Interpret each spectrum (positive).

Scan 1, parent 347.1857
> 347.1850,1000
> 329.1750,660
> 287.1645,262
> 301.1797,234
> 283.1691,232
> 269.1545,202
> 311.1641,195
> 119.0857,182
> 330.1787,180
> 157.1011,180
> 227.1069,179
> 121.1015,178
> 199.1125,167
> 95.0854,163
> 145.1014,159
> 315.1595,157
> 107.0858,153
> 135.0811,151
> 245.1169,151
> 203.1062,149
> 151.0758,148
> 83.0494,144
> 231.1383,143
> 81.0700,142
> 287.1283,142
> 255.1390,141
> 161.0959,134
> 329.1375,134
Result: The ion is C20H27O5+. Estimated probability 1.00. Retention time: 492 s.
Peaks: 347.1850: precursor; 329.1750: C20H25O4+ loss of H2O; 315.1595: C19H23O4+ loss of CH4O; 311.1641: C20H23O3+ loss of 2 H2O; 301.1797: C19H25O3+ loss of CH2O2; 287.1645: C18H23O3+ loss of C2H4O2; 287.1283: C17H19O4+ loss of C3H8O; 283.1691: C19H23O2+ loss of CH2O2 + H2O; 269.1545: C18H21O2+ loss of C2H6O3; 255.1390: C17H19O2+ loss of C3H8O3; 245.1169: C15H17O3+ loss of C5H10O2; 231.1383: C15H19O2+ loss of C5H8O3; 227.1069: C15H15O2+ loss of C5H12O3; 203.1062: C13H15O2+ loss of C7H12O3; 199.1125: C14H15O+ loss of C6H12O4; 161.0959: C11H13O+ loss of C9H14O4; 157.1011: C12H13+ loss of C8H14O5; 151.0758: C9H11O2+ loss of C11H16O3; 145.1014: C11H13+; 135.0811: C9H11O+; 121.1015: C9H13+; 119.0857: C9H11+; 107.0858: C8H11+; 95.0854: C7H11+; 83.0494: C5H7O+; 81.0700: C6H9+

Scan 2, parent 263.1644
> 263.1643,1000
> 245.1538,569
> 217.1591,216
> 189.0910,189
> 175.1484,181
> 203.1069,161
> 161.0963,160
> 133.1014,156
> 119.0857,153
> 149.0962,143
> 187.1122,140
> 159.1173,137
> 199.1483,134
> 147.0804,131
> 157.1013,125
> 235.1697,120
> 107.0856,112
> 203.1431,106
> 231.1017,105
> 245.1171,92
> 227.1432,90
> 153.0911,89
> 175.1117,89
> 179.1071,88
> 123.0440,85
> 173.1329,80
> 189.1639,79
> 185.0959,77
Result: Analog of parthenolide (C=C1C(=O)OC2C1CCC(C)=CCCC1(C)OC21); mass difference +14.0157, +CH2. (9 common, 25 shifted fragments) Ion C16H23O3+, neutral C16H22O3. Reads as one more CH2 (methylated form or homolog). The link is tentative. Retention time: 494 s.
Peaks: 263.1643: precursor; 245.1538: C16H21O2+ loss of H2O; 227.1432: C16H19O+ loss of 2 H2O; 217.1591: C15H21O+ loss of CH2O2; 203.1431: C14H19O+ loss of C2H4O2; 203.1069: C13H15O2+ loss of C3H8O; 199.1483: C15H19+ loss of CH2O2 + H2O; 189.1639: C14H21+ loss of C2H2O3; 189.0910: C12H13O2+ loss of C4H10O; 187.1122: C13H15O+ loss of C3H8O2; 185.0959: C13H13O+ loss of C3H10O2; 175.1484: C13H19+ loss of C3H4O3; 175.1117: C12H15O+ loss of C4H8O2; 173.1329: C13H17+ loss of C3H6O3; 161.0963: C11H13O+ loss of C5H10O2; 159.1173: C12H15+ loss of C4H8O3; 157.1013: C12H13+ loss of C4H10O3; 147.0804: C10H11O+ loss of C6H12O2; 133.1014: C10H13+ loss of C6H10O3; 119.0857: C9H11+ loss of C7H12O3; 107.0856: C8H11+ loss of C8H12O3

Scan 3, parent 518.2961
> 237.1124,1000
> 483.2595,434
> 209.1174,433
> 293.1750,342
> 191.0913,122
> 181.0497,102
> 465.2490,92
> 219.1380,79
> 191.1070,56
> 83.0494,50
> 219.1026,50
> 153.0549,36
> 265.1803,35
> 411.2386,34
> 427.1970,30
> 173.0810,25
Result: Ion C25H44NO10+, likely [M+NH4]+ of C25H40O10; structure open. Estimated probability 0.90. Retention time: 499 s.
Peaks: 483.2595: C25H39O9+ loss of H2O + NH3; 465.2490: C25H37O8+ loss of 2 H2O + NH3; 293.1750: C17H25O4+; 237.1124: C13H17O4+; 219.1380: C14H19O2+; 219.1026: C13H15O3+; 209.1174: C12H17O3+; 191.1070: C12H15O2+; 191.0913: C8H15O5+; 181.0497: C9H9O4+; 83.0494: C5H7O+

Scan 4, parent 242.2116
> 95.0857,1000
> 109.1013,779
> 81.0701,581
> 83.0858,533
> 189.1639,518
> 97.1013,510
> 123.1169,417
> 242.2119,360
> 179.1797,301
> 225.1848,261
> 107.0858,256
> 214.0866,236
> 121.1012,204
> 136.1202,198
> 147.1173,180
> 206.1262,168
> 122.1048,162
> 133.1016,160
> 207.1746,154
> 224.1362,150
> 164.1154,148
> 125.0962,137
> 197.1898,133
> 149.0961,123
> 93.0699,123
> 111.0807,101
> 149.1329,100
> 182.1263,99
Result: The ion is C14H28NO2+. Estimated probability 1.00. Retention time: 499 s.
Peaks: 242.2119: precursor; 225.1848: C14H25O2+ loss of NH3; 207.1746: C14H23O+ loss of H2O + NH3; 197.1898: C13H25O+ loss of CH3NO; 189.1639: C14H21+ loss of 2 H2O + NH3; 179.1797: C13H23+ loss of CH5NO2; 149.1329: C11H17+ loss of C3H11NO2; 147.1173: C11H15+ loss of C3H13NO2; 133.1016: C10H13+ loss of C4H15NO2; 125.0962: C8H13O+ loss of C6H15NO; 123.1169: C9H15+ loss of C5H13NO2; 121.1012: C9H13+ loss of C5H15NO2; 111.0807: C7H11O+ loss of C7H17NO; 109.1013: C8H13+ loss of C6H15NO2; 107.0858: C8H11+ loss of C6H17NO2; 97.1013: C7H13+ loss of C7H15NO2; 95.0857: C7H11+ loss of C7H17NO2; 93.0699: C7H9+ loss of C7H19NO2; 83.0858: C6H11+ loss of C8H17NO2; 81.0701: C6H9+ loss of C8H19NO2

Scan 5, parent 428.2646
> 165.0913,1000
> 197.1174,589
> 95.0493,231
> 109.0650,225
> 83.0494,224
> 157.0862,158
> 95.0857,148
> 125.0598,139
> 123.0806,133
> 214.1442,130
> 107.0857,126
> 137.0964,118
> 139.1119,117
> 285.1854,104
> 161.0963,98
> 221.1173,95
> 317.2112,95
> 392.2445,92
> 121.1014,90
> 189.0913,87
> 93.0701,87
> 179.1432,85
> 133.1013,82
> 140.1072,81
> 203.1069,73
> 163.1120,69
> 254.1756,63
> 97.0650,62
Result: The ion is C22H38NO7+. Estimated probability 1.00. Retention time: 500 s.
Peaks: 392.2445: C22H34NO5+ loss of 2 H2O; 317.2112: C20H29O3+ loss of C2H9NO4; 285.1854: C19H25O2+ loss of C3H13NO5; 254.1756: C14H24NO3+ loss of C8H14O4; 221.1173: C13H17O3+; 214.1442: C11H20NO3+; 203.1069: C13H15O2+; 197.1174: C11H17O3+; 189.0913: C12H13O2+; 179.1432: C12H19O+; 165.0913: C10H13O2+; 163.1120: C11H15O+; 161.0963: C11H13O+; 157.0862: C8H13O3+; 140.1072: C8H14NO+; 139.1119: C9H15O+; 137.0964: C9H13O+; 133.1013: C10H13+; 125.0598: C7H9O2+; 123.0806: C8H11O+; 121.1014: C9H13+; 109.0650: C7H9O+; 107.0857: C8H11+; 97.0650: C6H9O+; 95.0857: C7H11+; 95.0493: C6H7O+; 93.0701: C7H9+; 83.0494: C5H7O+

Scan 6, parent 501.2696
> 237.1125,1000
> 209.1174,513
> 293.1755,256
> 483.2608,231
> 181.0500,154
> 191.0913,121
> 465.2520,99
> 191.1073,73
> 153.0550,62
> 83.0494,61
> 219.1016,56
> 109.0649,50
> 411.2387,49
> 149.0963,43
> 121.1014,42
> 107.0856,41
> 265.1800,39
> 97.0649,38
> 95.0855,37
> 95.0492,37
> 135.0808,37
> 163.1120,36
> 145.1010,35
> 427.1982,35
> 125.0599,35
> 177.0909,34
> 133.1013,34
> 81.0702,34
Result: Tentative composition C25H41O10+. Estimated probability 0.84. Retention time: 500 s.
Peaks: 483.2608: C25H39O9+ loss of H2O; 411.2387: C22H35O7+ loss of C3H6O3; 293.1755: C17H25O4+; 237.1125: C13H17O4+; 219.1016: C13H15O3+; 209.1174: C12H17O3+; 191.1073: C12H15O2+; 191.0913: C8H15O5+; 181.0500: C9H9O4+; 153.0550: C8H9O3+; 149.0963: C10H13O+; 121.1014: C9H13+; 109.0649: C7H9O+; 107.0856: C8H11+; 83.0494: C5H7O+

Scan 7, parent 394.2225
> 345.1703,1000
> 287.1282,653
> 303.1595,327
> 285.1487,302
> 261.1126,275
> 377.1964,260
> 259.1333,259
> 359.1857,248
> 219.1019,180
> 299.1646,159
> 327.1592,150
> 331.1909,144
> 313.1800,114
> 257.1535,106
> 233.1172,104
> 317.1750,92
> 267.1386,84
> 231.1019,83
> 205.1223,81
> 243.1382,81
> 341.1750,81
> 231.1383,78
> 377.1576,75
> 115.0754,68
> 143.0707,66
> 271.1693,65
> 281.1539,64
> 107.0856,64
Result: Ion C21H32NO6+, likely [M+NH4]+ of C21H28O6; structure open. Estimated probability 0.94. Retention time: 501 s.
Peaks: 377.1964: C21H29O6+ loss of NH3; 359.1857: C21H27O5+ loss of H2O + NH3; 345.1703: C20H25O5+ loss of CH7NO; 341.1750: C21H25O4+ loss of 2 H2O + NH3; 331.1909: C20H27O4+ loss of CH5NO2; 327.1592: C20H23O4+ loss of CH9NO2; 317.1750: C19H25O4+ loss of C2H7NO2; 313.1800: C20H25O3+ loss of CH7NO3; 303.1595: C18H23O4+ loss of C3H9NO2; 299.1646: C19H23O3+ loss of C2H9NO3; 285.1487: C18H21O3+ loss of C3H11NO3; 281.1539: C19H21O2+ loss of C2H11NO4; 271.1693: C18H23O2+ loss of C3H9NO4; 267.1386: C18H19O2+ loss of C3H13NO4; 261.1126: C15H17O4+ loss of C6H15NO2; 259.1333: C16H19O3+ loss of C5H13NO3; 257.1535: C17H21O2+ loss of C4H11NO4; 243.1382: C16H19O2+ loss of C5H13NO4; 233.1172: C14H17O3+ loss of C7H15NO3; 231.1383: C15H19O2+ loss of C6H13NO4; 231.1019: C14H15O3+ loss of C7H17NO3; 219.1019: C13H15O3+ loss of C8H17NO3; 205.1223: C13H17O2+ loss of C8H15NO4; 143.0707: C7H11O3+; 115.0754: C6H11O2+; 107.0856: C8H11+

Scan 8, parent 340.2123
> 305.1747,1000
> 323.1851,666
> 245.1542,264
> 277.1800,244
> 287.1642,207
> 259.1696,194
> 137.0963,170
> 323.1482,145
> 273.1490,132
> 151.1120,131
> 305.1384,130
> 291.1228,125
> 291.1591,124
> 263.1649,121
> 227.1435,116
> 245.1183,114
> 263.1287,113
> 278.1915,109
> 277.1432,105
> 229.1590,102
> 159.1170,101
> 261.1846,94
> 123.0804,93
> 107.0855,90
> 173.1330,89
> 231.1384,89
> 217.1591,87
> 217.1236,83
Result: Ion C18H30NO5+, likely [M+NH4]+ of C18H26O5; structure open. Estimated probability 0.98. Retention time: 501 s.
Peaks: 323.1851: C18H27O5+ loss of NH3; 305.1747: C18H25O4+ loss of H2O + NH3; 291.1591: C17H23O4+ loss of CH7NO; 287.1642: C18H23O3+ loss of 2 H2O + NH3; 277.1800: C17H25O3+ loss of CH5NO2; 277.1432: C16H21O4+ loss of C2H9NO; 273.1490: C17H21O3+ loss of CH9NO2; 263.1649: C16H23O3+ loss of C2H7NO2; 263.1287: C15H19O4+ loss of C3H11NO; 261.1846: C17H25O2+ loss of CH5NO3; 259.1696: C17H23O2+ loss of CH7NO3; 245.1542: C16H21O2+ loss of C2H9NO3; 245.1183: C15H17O3+ loss of C3H13NO2; 231.1384: C15H19O2+ loss of C3H11NO3; 229.1590: C16H21O+ loss of C2H9NO4; 227.1435: C16H19O+ loss of C2H11NO4; 217.1591: C15H21O+ loss of C3H9NO4; 173.1330: C13H17+ loss of C5H13NO5; 159.1170: C12H15+ loss of C6H15NO5; 151.1120: C10H15O+ loss of C8H15NO4; 137.0963: C9H13O+; 123.0804: C8H11O+; 107.0855: C8H11+

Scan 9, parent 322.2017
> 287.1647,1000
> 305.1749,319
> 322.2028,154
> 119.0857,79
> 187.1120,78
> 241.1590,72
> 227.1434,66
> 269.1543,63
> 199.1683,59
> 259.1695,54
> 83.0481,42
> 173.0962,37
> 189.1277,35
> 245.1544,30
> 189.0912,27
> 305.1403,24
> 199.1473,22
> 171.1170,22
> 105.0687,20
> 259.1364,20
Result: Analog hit: Psilostachyin B | C=C1C(=O)OC2C1CCC(C)=C1CCC(=O)OC12C | [M+NH4]+ | delta +42.0470 | +C3H6. 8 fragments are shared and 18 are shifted. Formula C18H24O4, [M+NH4]+. The link is tentative. Retention time: 502 s.
Peaks: 322.2028: precursor; 305.1749: C18H25O4+ loss of NH3; 287.1647: C18H23O3+ loss of H2O + NH3; 269.1543: C18H21O2+ loss of 2 H2O + NH3; 259.1695: C17H23O2+ loss of CH5NO2; 245.1544: C16H21O2+ loss of C2H7NO2; 241.1590: C17H21O+ loss of CH7NO3; 227.1434: C16H19O+ loss of C2H9NO3; 189.1277: C13H17O+ loss of C5H11NO3; 189.0912: C12H13O2+ loss of C6H15NO2; 187.1120: C13H15O+ loss of C5H13NO3; 171.1170: C13H15+ loss of C5H13NO4; 119.0857: C9H11+

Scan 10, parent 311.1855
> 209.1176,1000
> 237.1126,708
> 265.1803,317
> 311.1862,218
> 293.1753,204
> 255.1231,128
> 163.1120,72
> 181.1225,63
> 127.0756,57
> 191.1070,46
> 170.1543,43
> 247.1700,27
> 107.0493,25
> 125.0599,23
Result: The ion is C17H27O5+. Estimated probability 0.94. Retention time: 503 s.
Peaks: 311.1862: precursor; 293.1753: C17H25O4+ loss of H2O; 265.1803: C16H25O3+ loss of CH2O2; 255.1231: C13H19O5+ loss of C4H8; 237.1126: C13H17O4+ loss of C4H10O; 209.1176: C12H17O3+ loss of C5H10O2; 191.1070: C12H15O2+ loss of C5H12O3; 181.1225: C11H17O2+ loss of C6H10O3; 163.1120: C11H15O+ loss of C6H12O4; 127.0756: C7H11O2+ loss of C10H16O3

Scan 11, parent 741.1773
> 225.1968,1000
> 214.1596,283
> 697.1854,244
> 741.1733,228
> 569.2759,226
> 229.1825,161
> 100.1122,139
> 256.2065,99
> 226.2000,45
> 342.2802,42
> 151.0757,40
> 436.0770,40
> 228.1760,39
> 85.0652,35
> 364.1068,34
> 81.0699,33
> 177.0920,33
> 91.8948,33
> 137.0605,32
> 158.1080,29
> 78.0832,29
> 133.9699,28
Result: Unassigned. Retention time: 504 s.

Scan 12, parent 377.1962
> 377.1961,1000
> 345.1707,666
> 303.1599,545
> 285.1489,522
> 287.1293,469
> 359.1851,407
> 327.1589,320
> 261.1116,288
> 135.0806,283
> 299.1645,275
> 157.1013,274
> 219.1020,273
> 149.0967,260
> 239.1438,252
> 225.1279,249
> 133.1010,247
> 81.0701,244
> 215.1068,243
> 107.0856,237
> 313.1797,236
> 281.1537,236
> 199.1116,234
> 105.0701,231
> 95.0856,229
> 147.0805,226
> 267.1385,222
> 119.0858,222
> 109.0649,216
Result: The ion is C21H29O6+. Estimated probability 1.00. Retention time: 504 s.
Peaks: 377.1961: precursor; 359.1851: C21H27O5+ loss of H2O; 345.1707: C20H25O5+ loss of CH4O; 327.1589: C20H23O4+ loss of CH6O2; 313.1797: C20H25O3+ loss of CH2O2 + H2O; 303.1599: C18H23O4+ loss of C3H6O2; 299.1645: C19H23O3+ loss of C2H6O3; 285.1489: C18H21O3+ loss of C3H8O3; 281.1537: C19H21O2+ loss of C2H8O4; 267.1385: C18H19O2+ loss of C3H10O4; 261.1116: C15H17O4+ loss of C6H12O2; 239.1438: C17H19O+ loss of C4H10O5; 225.1279: C16H17O+ loss of C5H12O5; 219.1020: C13H15O3+ loss of C8H14O3; 215.1068: C14H15O2+ loss of C7H14O4; 199.1116: C14H15O+ loss of C7H14O5; 157.1013: C12H13+; 149.0967: C10H13O+; 147.0805: C10H11O+; 135.0806: C9H11O+; 133.1010: C10H13+; 119.0858: C9H11+; 109.0649: C7H9O+; 107.0856: C8H11+; 105.0701: C8H9+; 95.0856: C7H11+; 81.0701: C6H9+

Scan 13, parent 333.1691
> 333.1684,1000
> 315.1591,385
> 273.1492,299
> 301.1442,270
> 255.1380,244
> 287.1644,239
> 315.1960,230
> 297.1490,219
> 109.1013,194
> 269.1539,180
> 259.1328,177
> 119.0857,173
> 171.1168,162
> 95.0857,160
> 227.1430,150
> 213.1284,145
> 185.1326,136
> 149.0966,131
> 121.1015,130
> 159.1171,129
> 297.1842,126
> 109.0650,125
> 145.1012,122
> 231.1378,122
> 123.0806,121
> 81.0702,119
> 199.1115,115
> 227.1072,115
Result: The ion is C19H25O5+. Estimated probability 1.00. Retention time: 505 s.
Peaks: 333.1684: precursor; 315.1591: C19H23O4+ loss of H2O; 301.1442: C18H21O4+ loss of CH4O; 297.1490: C19H21O3+ loss of 2 H2O; 287.1644: C18H23O3+ loss of CH2O2; 273.1492: C17H21O3+ loss of C2H4O2; 269.1539: C18H21O2+ loss of CH2O2 + H2O; 259.1328: C16H19O3+ loss of C3H6O2; 255.1380: C17H19O2+ loss of C2H6O3; 231.1378: C15H19O2+ loss of C4H6O3; 227.1430: C16H19O+ loss of C3H6O4; 227.1072: C15H15O2+ loss of C4H10O3; 213.1284: C15H17O+ loss of C4H8O4; 199.1115: C14H15O+ loss of C5H10O4; 185.1326: C14H17+ loss of C5H8O5; 171.1168: C13H15+ loss of C6H10O5; 159.1171: C12H15+ loss of C7H10O5; 149.0966: C10H13O+ loss of C9H12O4; 145.1012: C11H13+ loss of C8H12O5; 123.0806: C8H11O+; 121.1015: C9H13+; 119.0857: C9H11+; 109.1013: C8H13+; 109.0650: C7H9O+; 95.0857: C7H11+; 81.0702: C6H9+

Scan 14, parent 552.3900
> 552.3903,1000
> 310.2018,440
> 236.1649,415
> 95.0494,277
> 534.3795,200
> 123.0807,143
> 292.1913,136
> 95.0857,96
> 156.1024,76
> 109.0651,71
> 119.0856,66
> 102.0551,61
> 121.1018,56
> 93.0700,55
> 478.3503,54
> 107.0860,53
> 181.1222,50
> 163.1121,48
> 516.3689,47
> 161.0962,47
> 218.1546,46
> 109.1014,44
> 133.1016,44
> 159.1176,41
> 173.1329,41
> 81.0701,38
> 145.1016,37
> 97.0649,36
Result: The ion is C31H54NO7+. Estimated probability 0.98. Retention time: 507 s.
Peaks: 552.3903: precursor; 534.3795: C31H52NO6+ loss of H2O; 516.3689: C31H50NO5+ loss of 2 H2O; 310.2018: C17H28NO4+; 292.1913: C17H26NO3+; 236.1649: C14H22NO2+; 218.1546: C14H20NO+; 181.1222: C11H17O2+; 173.1329: C13H17+; 163.1121: C11H15O+; 161.0962: C11H13O+; 159.1176: C12H15+; 156.1024: C8H14NO2+; 145.1016: C11H13+; 133.1016: C10H13+; 123.0807: C8H11O+; 121.1018: C9H13+; 119.0856: C9H11+; 109.1014: C8H13+; 109.0651: C7H9O+; 107.0860: C8H11+; 102.0551: C4H8NO2+; 97.0649: C6H9O+; 95.0857: C7H11+; 95.0494: C6H7O+; 93.0700: C7H9+; 81.0701: C6H9+

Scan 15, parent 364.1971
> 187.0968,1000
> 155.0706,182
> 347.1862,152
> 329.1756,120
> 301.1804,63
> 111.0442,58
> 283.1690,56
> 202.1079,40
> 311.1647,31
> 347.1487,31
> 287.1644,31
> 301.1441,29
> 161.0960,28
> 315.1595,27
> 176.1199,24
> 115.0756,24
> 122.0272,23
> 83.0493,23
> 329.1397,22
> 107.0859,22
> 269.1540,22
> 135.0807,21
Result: Ion C16H30NO8+, likely [M+NH4]+ of C16H26O8; structure open. Estimated probability 0.90. Retention time: 507 s.
Peaks: 187.0968: C9H15O4+ loss of C7H15NO4; 155.0706: C8H11O3+; 111.0442: C6H7O2+
Possible structures for C16H26O8 [M+NH4]+ (probability): COC(=O)CCCCC(=O)OCCOC(=O)CCCCC(=O)OC (in silico): 13%; COC(=O)CCCCC(=O)COCOC(=O)CCCCC(=O)OC: 5%; not listed: 82%

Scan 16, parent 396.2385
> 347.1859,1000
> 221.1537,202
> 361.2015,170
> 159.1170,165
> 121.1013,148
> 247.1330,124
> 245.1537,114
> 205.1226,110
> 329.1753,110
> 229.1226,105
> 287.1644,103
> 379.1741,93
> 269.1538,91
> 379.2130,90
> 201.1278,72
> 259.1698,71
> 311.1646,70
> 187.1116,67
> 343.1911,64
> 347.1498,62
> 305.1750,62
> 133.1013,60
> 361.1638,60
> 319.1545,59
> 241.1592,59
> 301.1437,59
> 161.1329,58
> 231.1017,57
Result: Ion C21H34NO6+, likely [M+NH4]+ of C21H30O6; structure open. Estimated probability 0.98. Retention time: 508 s.
Peaks: 379.2130: C21H31O6+ loss of NH3; 361.2015: C21H29O5+ loss of H2O + NH3; 347.1859: C20H27O5+ loss of CH7NO; 343.1911: C21H27O4+ loss of 2 H2O + NH3; 329.1753: C20H25O4+ loss of CH9NO2; 319.1545: C18H23O5+ loss of C3H11NO; 311.1646: C20H23O3+ loss of CH11NO3; 305.1750: C18H25O4+ loss of C3H9NO2; 301.1437: C18H21O4+ loss of C3H13NO2; 287.1644: C18H23O3+ loss of C3H11NO3; 269.1538: C18H21O2+ loss of C3H13NO4; 259.1698: C17H23O2+ loss of C4H11NO4; 247.1330: C15H19O3+ loss of C6H15NO3; 245.1537: C16H21O2+ loss of C5H13NO4; 221.1537: C14H21O2+ loss of C7H13NO4; 205.1226: C13H17O2+ loss of C8H17NO4; 201.1278: C14H17O+ loss of C7H17NO5; 187.1116: C13H15O+; 161.1329: C12H17+; 159.1170: C12H15+; 133.1013: C10H13+; 121.1013: C9H13+

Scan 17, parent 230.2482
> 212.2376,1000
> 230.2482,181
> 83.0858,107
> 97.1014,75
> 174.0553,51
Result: Ion C14H32NO+, likely [M+H]+ of C14H31NO; structure open. Estimated probability 0.99. Retention time: 509 s.
Peaks: 230.2482: precursor; 212.2376: C14H30N+ loss of H2O; 97.1014: C7H13+ loss of C7H19NO; 83.0858: C6H11+ loss of C8H21NO

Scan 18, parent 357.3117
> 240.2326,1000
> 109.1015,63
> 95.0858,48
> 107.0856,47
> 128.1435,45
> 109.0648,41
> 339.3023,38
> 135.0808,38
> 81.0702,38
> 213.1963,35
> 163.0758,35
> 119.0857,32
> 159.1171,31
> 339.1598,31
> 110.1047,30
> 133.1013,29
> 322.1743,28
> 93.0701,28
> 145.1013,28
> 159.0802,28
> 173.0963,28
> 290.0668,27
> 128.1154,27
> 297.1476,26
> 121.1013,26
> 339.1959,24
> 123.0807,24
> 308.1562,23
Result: Best formula C20H40N2O3 as [M+H]+; not identified further. Retention time: 509 s.
Peaks: 240.2326: C15H30NO+ loss of C5H11NO2; 128.1435: C8H18N+; 109.1015: C8H13+; 109.0648: C7H9O+; 107.0856: C8H11+; 95.0858: C7H11+

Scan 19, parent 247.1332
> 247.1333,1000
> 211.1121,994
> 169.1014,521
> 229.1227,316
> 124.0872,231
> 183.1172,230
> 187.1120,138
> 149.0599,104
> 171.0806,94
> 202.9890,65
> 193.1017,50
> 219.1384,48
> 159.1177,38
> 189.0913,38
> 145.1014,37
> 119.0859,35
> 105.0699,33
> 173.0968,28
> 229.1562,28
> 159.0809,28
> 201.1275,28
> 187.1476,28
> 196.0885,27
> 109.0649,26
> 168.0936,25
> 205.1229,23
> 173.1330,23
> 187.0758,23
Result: The ion is C15H19O3+. Estimated probability 1.00. Retention time: 511 s.
Peaks: 247.1333: precursor; 229.1227: C15H17O2+ loss of H2O; 219.1384: C14H19O2+ loss of CO; 211.1121: C15H15O+ loss of 2 H2O; 193.1017: C15H13+ loss of 3 H2O; 187.1120: C13H15O+ loss of C2H4O2; 183.1172: C14H15+ loss of CH2O2 + H2O; 171.0806: C12H11O+ loss of C3H8O2; 169.1014: C13H13+ loss of C2H6O3; 149.0599: C9H9O2+ loss of C6H10O

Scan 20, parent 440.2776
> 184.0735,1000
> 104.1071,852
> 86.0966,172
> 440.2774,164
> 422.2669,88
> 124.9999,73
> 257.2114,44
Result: LPC 12:0, C20H42NO7P, [M+H]+; lysophosphatidylcholine by its class-specific fragments. Retention time: 513 s.
Peaks: 440.2774: precursor; 422.2669: C20H41NO6P+ loss of H2O; 257.2114: C15H29O3+ loss of C5H14NO4P; 184.0735: C5H15NO4P+; 124.9999: C2H6O4P+; 104.1071: C5H14NO+; 86.0966: C5H12N+

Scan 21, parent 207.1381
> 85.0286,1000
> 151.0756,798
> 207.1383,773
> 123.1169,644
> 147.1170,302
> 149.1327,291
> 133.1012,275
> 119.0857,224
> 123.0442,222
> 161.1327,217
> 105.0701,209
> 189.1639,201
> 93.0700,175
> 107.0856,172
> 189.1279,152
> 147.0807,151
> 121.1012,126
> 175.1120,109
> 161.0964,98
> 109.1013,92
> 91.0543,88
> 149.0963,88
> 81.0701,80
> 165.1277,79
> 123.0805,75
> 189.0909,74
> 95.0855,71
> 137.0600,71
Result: The ion is C13H19O2+. Estimated probability 1.00. Retention time: 514 s.
Peaks: 207.1383: precursor; 189.1279: C13H17O+ loss of H2O; 175.1120: C12H15O+ loss of CH4O; 165.1277: C11H17O+ loss of C2H2O; 161.1327: C12H17+ loss of CH2O2; 161.0964: C11H13O+ loss of C2H6O; 151.0756: C9H11O2+ loss of C4H8; 149.1327: C11H17+ loss of C2H2O2; 149.0963: C10H13O+ loss of C3H6O; 147.1170: C11H15+ loss of C2H4O2; 147.0807: C10H11O+ loss of C3H8O; 137.0600: C8H9O2+ loss of C5H10; 133.1012: C10H13+ loss of C3H6O2; 123.1169: C9H15+ loss of C4H4O2; 123.0805: C8H11O+ loss of C5H8O; 123.0442: C7H7O2+ loss of C6H12; 121.1012: C9H13+ loss of C4H6O2; 119.0857: C9H11+ loss of C4H8O2; 109.1013: C8H13+ loss of C5H6O2; 107.0856: C8H11+ loss of C5H8O2; 105.0701: C8H9+ loss of C5H10O2; 95.0855: C7H11+ loss of C6H8O2; 93.0700: C7H9+ loss of C6H10O2; 91.0543: C7H7+ loss of C6H12O2; 85.0286: C4H5O2+ loss of C9H14; 81.0701: C6H9+ loss of C7H10O2

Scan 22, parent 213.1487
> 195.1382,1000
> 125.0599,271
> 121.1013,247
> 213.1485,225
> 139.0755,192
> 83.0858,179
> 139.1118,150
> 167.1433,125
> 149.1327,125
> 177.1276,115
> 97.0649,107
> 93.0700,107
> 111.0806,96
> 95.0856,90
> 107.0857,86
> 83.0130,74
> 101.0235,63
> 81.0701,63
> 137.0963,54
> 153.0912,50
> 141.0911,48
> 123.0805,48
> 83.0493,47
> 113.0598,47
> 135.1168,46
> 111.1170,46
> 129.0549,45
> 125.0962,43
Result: Ion C12H21O3+, likely [M+H]+ of C12H20O3; structure open. Estimated probability 0.95. Retention time: 515 s.
Peaks: 213.1485: precursor; 195.1382: C12H19O2+ loss of H2O; 177.1276: C12H17O+ loss of 2 H2O; 167.1433: C11H19O+ loss of CH2O2; 153.0912: C9H13O2+ loss of C3H8O; 149.1327: C11H17+ loss of CH2O2 + H2O; 141.0911: C8H13O2+ loss of C4H8O; 139.1118: C9H15O+ loss of C3H6O2; 139.0755: C8H11O2+ loss of C4H10O; 137.0963: C9H13O+ loss of C3H8O2; 135.1168: C10H15+ loss of C2H6O3; 129.0549: C6H9O3+ loss of C6H12; 125.0962: C8H13O+ loss of C4H8O2; 125.0599: C7H9O2+ loss of C5H12O; 123.0805: C8H11O+ loss of C4H10O2; 121.1013: C9H13+ loss of C3H8O3; 113.0598: C6H9O2+ loss of C6H12O; 111.1170: C8H15+ loss of C4H6O3; 111.0806: C7H11O+ loss of C5H10O2; 107.0857: C8H11+ loss of C4H10O3; 101.0235: C4H5O3+ loss of C8H16; 97.0649: C6H9O+ loss of C6H12O2; 95.0856: C7H11+ loss of C5H10O3; 93.0700: C7H9+ loss of C5H12O3; 83.0858: C6H11+ loss of C6H10O3; 83.0493: C5H7O+ loss of C7H14O2; 83.0130: C4H3O2+ loss of C8H18O; 81.0701: C6H9+ loss of C6H12O3

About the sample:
Source given for the study: Ocean Environmental Samples
Mass spectrometer: Q Exactive
This injection: method: Q Exactive LC-MS
Project: 220420 PlumesBlooms EnvMetabOrbi
